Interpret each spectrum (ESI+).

{"title": "F1", "prec_mz": 109.1010, "z": "1+", "moz": [55.0547, 65.0389, 67.0545, 68.0578, 69.0701, 77.9989, 79.0543, 81.0700, 86.0065, 87.0040, 107.0856, 109.1011], "relInt": [6, 2, 100, 2, 3, 3, 4, 22, 2, 22, 3, 61], "ann": ["C4H7+ loss of C4H6", "", "C5H7+ loss of C3H6", "", "", "", "", "C6H9+ loss of C2H4", "", "", "", "precursor"]}
Annotation: Composition C8H13+; not identified further. Elutes at 7.3 min.

{"title": "F2", "prec_mz": 287.2365, "z": "1+", "moz": [57.0703, 71.0857, 105.0697, 117.0698, 119.0855, 131.0856, 145.1011, 147.1167, 157.1010, 171.1166, 185.1321, 203.1795, 269.2259, 287.2361], "relInt": [14, 13, 29, 15, 13, 24, 12, 12, 17, 17, 11, 12, 46, 100], "ann": ["C4H9+", "C5H11+", "C8H9+", "C9H9+", "C9H11+", "C10H11+", "C11H13+", "C11H15+", "C12H13+", "C13H15+", "C14H17+", "C15H23+ loss of C5H8O", "C20H29+ loss of H2O", "precursor"]}
Annotation: Composition C20H31O+; not identified further. Elutes at 7.3 min.

{"title": "F3", "prec_mz": 242.2839, "z": "1+", "moz": [57.0703, 71.0857, 85.1012, 104.9636, 173.1322, 234.0530, 242.2841], "relInt": [33, 25, 22, 5, 9, 5, 100], "ann": ["C4H9+", "C5H11+", "C6H13+", "", "", "", "precursor"]}
Annotation: Composition C16H36N+; not identified further. Elutes at 7.2 min.

{"title": "F4", "prec_mz": 526.4305, "z": "1+", "moz": [57.0703, 71.0857, 87.0441, 88.0393, 89.0596, 106.0497, 133.0858, 155.0101, 177.1120, 221.1388, 239.1487, 283.1741, 327.2009, 341.3044], "relInt": [3, 3, 2, 7, 100, 4, 69, 5, 16, 3, 3, 3, 27, 13], "ann": ["", "", "", "", "", "", "", "", "", "", "", "", "C14H31O8+", ""]}
Annotation: Likely formula C27H56O8 ([M+NH4]+, ion C27H60NO8+). Elutes at 7.3 min.
Ranked candidates for C27H56O8 [M+NH4]+: CCCCCCCCCCCCCOCCOCCOCCOCCOCCOCCOCCO, p=19%; CCCCCCCCCCCC(C)OCCOCCOCCOCCOCCOCCOCCO (in silico), p=10%; not listed, p=71%

{"title": "F5", "prec_mz": 161.1323, "z": "1+", "moz": [67.0545, 69.0701, 79.0543, 81.0699, 91.0542, 93.0698, 95.0854, 105.0698, 117.0697, 119.0854, 119.9570, 133.1010, 159.1167, 161.1324], "relInt": [8, 2, 12, 9, 16, 6, 5, 18, 2, 23, 2, 25, 2, 100], "ann": ["C5H7+ loss of C7H10", "C5H9+ loss of C7H8", "C6H7+ loss of C6H10", "C6H9+ loss of C6H8", "C7H7+ loss of C5H10", "C7H9+ loss of C5H8", "C7H11+ loss of C5H6", "C8H9+ loss of C4H8", "C9H9+ loss of C3H8", "C9H11+ loss of C3H6", "", "C10H13+ loss of C2H4", "", "precursor"]}
Annotation: Composition C12H17+; not identified further. Possibly formed in the source. Elutes at 7.3 min.

{"title": "F6", "prec_mz": 275.2001, "z": "1+", "moz": [57.0339, 81.0700, 91.0541, 93.0700, 105.0698, 119.0854, 131.0853, 133.1009, 145.1012, 147.1165, 159.1168, 219.1738, 257.1895, 275.1998], "relInt": [11, 13, 17, 11, 25, 24, 10, 32, 10, 21, 11, 21, 13, 100], "ann": ["C3H5O+", "C6H9+", "C7H7+", "C7H9+", "C8H9+", "C9H11+", "C10H11+", "C10H13+", "C11H13+", "C11H15+", "C12H15+", "C15H23O+ loss of C3H4O", "C18H25O+ loss of H2O", "precursor"]}
Annotation: Composition C18H27O2+; not identified further. Elutes at 7.1 min.

{"title": "F7", "prec_mz": 454.3883, "z": "1+", "moz": [60.0812, 85.0284, 454.3887], "relInt": [10, 100, 32], "ann": ["C3H10N+", "C4H5O2+", "precursor"]}
Annotation: Composition C27H52NO4+; not identified further. Elutes at 7.4 min.

{"title": "F8", "prec_mz": 105.0697, "z": "1+", "moz": [51.0234, 53.0391, 58.0654, 64.9275, 65.0389, 79.0543, 95.0490, 103.0541, 105.0698], "relInt": [1, 6, 2, 2, 4, 24, 3, 17, 100], "ann": ["", "C4H5+ loss of C4H4", "", "", "C5H5+ loss of C3H4", "C6H7+ loss of C2H2", "", "", "precursor"]}
Annotation: Composition C8H9+; not identified further. Elutes at 7.4 min.

{"title": "F9", "prec_mz": 340.2842, "z": "1+", "moz": [55.0547, 60.0447, 67.0546, 69.0700, 71.0493, 81.0700, 83.0856, 93.0696, 95.0851, 97.1011, 121.1010, 293.2113, 294.2138, 340.2844], "relInt": [24, 38, 45, 49, 86, 60, 31, 36, 40, 29, 25, 47, 23, 100], "ann": ["C4H7+", "C2H6NO+", "C5H7+", "C5H9+", "C4H7O+", "C6H9+", "C6H11+", "C7H9+", "C7H11+", "C7H13+", "C9H13+", "", "", "precursor"]}
Annotation: Composition C20H38NO3+; not identified further. Elutes at 7.1 min.

{"title": "F10", "prec_mz": 175.1479, "z": "1+", "moz": [67.0545, 79.0543, 81.0700, 91.0541, 93.0698, 95.0855, 105.0698, 107.0853, 119.0854, 133.1010, 133.9299, 147.1166, 151.9398, 175.1480], "relInt": [3, 5, 12, 9, 15, 11, 10, 5, 14, 18, 3, 10, 8, 100], "ann": ["C5H7+", "C6H7+ loss of C7H12", "C6H9+ loss of C7H10", "C7H7+ loss of C6H12", "C7H9+ loss of C6H10", "C7H11+ loss of C6H8", "C8H9+ loss of C5H10", "C8H11+ loss of C5H8", "C9H11+ loss of C4H8", "C10H13+ loss of C3H6", "", "C11H15+ loss of C2H4", "", "precursor"]}
Annotation: Composition C13H19+; not identified further. Elutes at 7.4 min.

{"title": "F11", "prec_mz": 223.1692, "z": "1+", "moz": [67.0545, 79.0542, 81.0700, 93.0699, 95.0854, 107.0853, 109.1011, 121.1011, 131.0856, 155.9746, 163.1486, 177.9563, 187.1480, 223.1702], "relInt": [43, 8, 77, 16, 100, 30, 39, 22, 7, 9, 8, 8, 8, 18], "ann": ["C5H7+", "C6H7+", "C6H9+", "C7H9+", "C7H11+", "C8H11+", "C8H13+", "C9H13+", "", "", "C12H19+ loss of C2H4O2", "", "C14H19+ loss of 2 H2O", "precursor"]}
Annotation: Composition C14H23O2+; not identified further. Elutes at 7.4 min.

{"title": "F12", "prec_mz": 231.2105, "z": "1+", "moz": [81.0701, 91.0543, 93.0697, 95.0854, 105.0697, 119.0853, 121.1011, 133.1012, 139.1121, 147.1167, 149.1324, 161.1323, 167.0003, 231.2097], "relInt": [27, 23, 13, 29, 11, 23, 30, 33, 11, 31, 11, 29, 12, 100], "ann": ["C6H9+", "C7H7+", "C7H9+", "C7H11+", "C8H9+", "C9H11+", "C9H13+", "C10H13+ loss of C7H14", "", "C11H15+ loss of C6H12", "C11H17+ loss of C6H10", "C12H17+ loss of C5H10", "", "precursor"]}
Annotation: Composition C17H27+; not identified further. Elutes at 7.4 min.

{"title": "F13", "prec_mz": 189.1635, "z": "1+", "moz": [79.0543, 81.0699, 91.0542, 93.0698, 95.0855, 105.0698, 107.0854, 109.1010, 119.0854, 121.1010, 133.1010, 147.1166, 161.1321, 189.1635], "relInt": [7, 11, 16, 12, 16, 17, 18, 5, 15, 17, 26, 17, 7, 100], "ann": ["C6H7+", "C6H9+", "C7H7+ loss of C7H14", "C7H9+ loss of C7H12", "C7H11+ loss of C7H10", "C8H9+ loss of C6H12", "C8H11+ loss of C6H10", "C8H13+ loss of C6H8", "C9H11+ loss of C5H10", "C9H13+ loss of C5H8", "C10H13+ loss of C4H8", "C11H15+ loss of C3H6", "C12H17+ loss of C2H4", "precursor"]}
Annotation: Composition C14H21+; not identified further. Elutes at 7.3 min.

{"title": "F14", "prec_mz": 570.4581, "z": "1+", "moz": [87.0441, 89.0597, 90.0630, 133.0858, 177.1118, 221.1386, 283.1751, 371.2271], "relInt": [4, 100, 3, 63, 15, 3, 2, 15], "ann": ["", "C4H9O2+", "", "C6H13O3+", "C8H17O4+", "", "", "C16H35O9+"]}
Annotation: Likely formula C29H60O9 ([M+NH4]+, ion C29H64NO9+). Likely class: Organooxygen compounds. Elutes at 7.3 min.
Ranked candidates for C29H60O9 [M+NH4]+: CCCCCCCCCCCC(C)OCCOCCOCCOCCOCCOCCOCCOCCO, p=26%; CCCCCCCCCCCCCOCCOCCOCCOCCOCCOCCOCCOCCO, p=14%; CCCCCCCCCCC(CC)OCCOCCOCCOCCOCCOCCOCCOCCO (in silico), p=4%; CCCCCCC(CCCCCC)OCCOCCOCCOCCOCCOCCOCCOCCO (in silico), p=3%; not listed, p=53%

{"title": "F15", "prec_mz": 255.2317, "z": "1+", "moz": [55.0546, 57.0703, 69.0701, 71.0858, 81.0701, 83.0855, 93.0698, 95.0855, 97.1010, 107.0856, 121.1010, 135.1169, 149.1327, 219.2107], "relInt": [51, 100, 89, 62, 69, 83, 40, 68, 73, 52, 60, 51, 36, 52], "ann": ["C4H7+", "C4H9+", "C5H9+", "C5H11+", "C6H9+", "C6H11+", "C7H9+", "C7H11+", "C7H13+", "C8H11+", "C9H13+", "C10H15+", "", "C16H27+ loss of 2 H2O"]}
Annotation: Composition C16H31O2+; not identified further. Elutes at 7.1 min.

{"title": "F16", "prec_mz": 245.2261, "z": "1+", "moz": [67.0544, 81.0700, 93.0699, 95.0854, 105.0697, 107.0854, 119.0856, 121.1010, 133.1011, 147.1167, 161.1323, 163.1481, 175.1483, 245.2260], "relInt": [15, 18, 16, 23, 14, 19, 26, 23, 39, 29, 33, 20, 13, 100], "ann": ["C5H7+", "C6H9+", "C7H9+", "C7H11+", "C8H9+", "C8H11+", "C9H11+", "C9H13+", "C10H13+", "C11H15+ loss of C7H14", "C12H17+ loss of C6H12", "C12H19+ loss of C6H10", "C13H19+ loss of C5H10", "precursor"]}
Annotation: Composition C18H29+; not identified further. Elutes at 7.2 min.

{"title": "F17", "prec_mz": 313.2732, "z": "1+", "moz": [57.0339, 57.0704, 67.0546, 69.0701, 71.0857, 81.0699, 83.0855, 85.1012, 95.0854, 97.1008, 109.1012, 111.1165, 123.1165, 313.2737], "relInt": [22, 59, 11, 22, 46, 24, 28, 33, 47, 16, 23, 6, 7, 100], "ann": ["C3H5O+", "C4H9+", "C5H7+", "C5H9+", "C5H11+", "C6H9+", "C6H11+", "C6H13+", "C7H11+", "C7H13+", "C8H13+", "C8H15+", "C9H15+", "precursor"]}
Annotation: Composition C19H37O3+; not identified further. Elutes at 7.5 min.

{"title": "F18", "prec_mz": 438.3785, "z": "1+", "moz": [89.0597, 107.0703, 133.0858, 151.0966, 177.1120, 195.1226, 239.1487, 240.1515, 319.1939, 337.2046, 393.2317], "relInt": [100, 2, 67, 7, 11, 4, 61, 4, 65, 48, 5], "ann": ["", "", "", "C6H15O4+", "", "C8H19O5+", "C10H23O6+", "", "", "", ""]}
Annotation: Likely formula C23H48O6 ([M+NH4]+, ion C23H52NO6+). Elutes at 7.4 min.
Ranked candidates for C23H48O6 [M+NH4]+: 2-[2-[2-[2-(2-tridecoxyethoxy)ethoxy]ethoxy]ethoxy]ethanol, CCCCCCCCCCCCCOCCOCCOCCOCCOCCO, p=14%; CCCCCCCCCCCC(C)OCCOCCOCCOCCOCCO (in silico), p=9%; CCCCCCCC(CCCCC)OCCOCCOCCOCCOCCO, p=3%; not listed, p=74%

{"title": "F19", "prec_mz": 355.2840, "z": "1+", "moz": [55.0547, 67.0545, 69.0701, 81.0699, 83.0856, 93.0699, 95.0854, 97.1010, 109.1009, 121.1014, 123.1165, 245.2272, 263.2364, 337.2723], "relInt": [26, 49, 61, 81, 60, 27, 100, 38, 46, 34, 34, 43, 51, 32], "ann": ["C4H7+", "C5H7+", "C5H9+", "C6H9+", "C6H11+", "C7H9+", "C7H11+", "C7H13+", "C8H13+", "C9H13+", "C9H15+", "C18H29+", "C18H31O+ loss of C3H8O3", "C21H37O3+ loss of H2O"]}
Annotation: Likely formula C21H38O4 ([M+H]+, ion C21H39O4+). Elutes at 7.2 min.

{"title": "F20", "prec_mz": 300.2888, "z": "1+", "moz": [57.0704, 62.0604, 71.0858, 81.0701, 83.0855, 85.1012, 95.0856, 109.1010, 282.2796, 283.2622, 300.2899], "relInt": [15, 100, 10, 3, 2, 6, 6, 6, 3, 10, 9], "ann": ["C4H9+", "C2H8NO+", "C5H11+", "C6H9+", "C6H11+", "C6H13+", "C7H11+", "C8H13+", "C18H36NO+ loss of H2O", "C18H35O2+ loss of NH3", "precursor"]}
Annotation: Neutral formula C18H37NO2 ([M+H]+); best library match Palmitoylethanolamide, SMILES CCCCCCCCCCCCCCCC(=O)NCCO. Chain isomers are possible. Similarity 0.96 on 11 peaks. Elutes at 7.2 min.

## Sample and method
Species: Mus musculus
Mass spectrometer: Q Exactive
Method: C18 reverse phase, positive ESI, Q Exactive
Sex: female
Extract: methanol-water (1:1)
Material: vagina
Data set: ABX 3D Mouse Plates 17-21
Accession: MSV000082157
